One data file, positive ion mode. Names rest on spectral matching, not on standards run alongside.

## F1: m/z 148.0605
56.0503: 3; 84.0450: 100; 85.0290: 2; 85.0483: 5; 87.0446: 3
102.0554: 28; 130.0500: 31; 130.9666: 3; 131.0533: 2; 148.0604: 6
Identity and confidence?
Putatively glutamic acid (C5H9NO4, [M+H]+): NC(CCC(=O)O)C(=O)O. Class: Organic acids and derivatives / Carboxylic acids and derivatives. RT 27 s.
Assigned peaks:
  56.0503: C3H6N+
  84.0450: C4H6NO+
  85.0290: C4H5O2+
  102.0554: C4H8NO2+
  130.0500: C5H8NO3+
  148.0604: C5H10NO4+ (precursor)

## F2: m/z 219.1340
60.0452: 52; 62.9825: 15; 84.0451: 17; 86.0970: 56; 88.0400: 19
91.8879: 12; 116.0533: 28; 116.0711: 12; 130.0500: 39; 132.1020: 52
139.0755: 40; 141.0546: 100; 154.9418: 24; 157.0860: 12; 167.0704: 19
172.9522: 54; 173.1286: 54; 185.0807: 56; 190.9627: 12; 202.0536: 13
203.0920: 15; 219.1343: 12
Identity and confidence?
Likely formula C9H18N2O4 ([M+H]+, ion C9H19N2O4+). Likely class: Carboxylic acids and derivatives. Estimated probability 0.99. RT 32 s.
Assigned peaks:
  60.0452: C2H6NO+
  84.0451: C4H6NO+
  86.0970: C5H12N+
  88.0400: C3H6NO2+
  116.0711: C5H10NO2+
  130.0500: C5H8NO3+
  132.1020: C6H14NO2+
  139.0755: C8H11O2+
  141.0546: C7H9O3+
  157.0860: C8H13O3+
  173.1286: C8H17N2O2+
  219.1343: C9H19N2O4+ (precursor)

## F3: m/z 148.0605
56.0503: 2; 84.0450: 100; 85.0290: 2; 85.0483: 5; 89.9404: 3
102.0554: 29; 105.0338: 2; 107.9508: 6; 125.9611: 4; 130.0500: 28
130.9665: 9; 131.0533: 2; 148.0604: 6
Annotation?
glutamic acid, C5H9NO4, [M+H]+, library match (level 2). SMILES NC(CCC(=O)O)C(=O)O. RT 38 s.
Assigned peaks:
  56.0503: C3H6N+
  84.0450: C4H6NO+
  85.0290: C4H5O2+
  102.0554: C4H8NO2+
  130.0500: C5H8NO3+
  148.0604: C5H10NO4+ (precursor)

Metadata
Sample origin: Homo sapiens
Acquired on: Q Exactive
Study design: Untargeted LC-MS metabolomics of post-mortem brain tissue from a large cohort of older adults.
Material: brain tissue
Data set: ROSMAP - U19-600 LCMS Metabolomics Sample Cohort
Keywords: brain
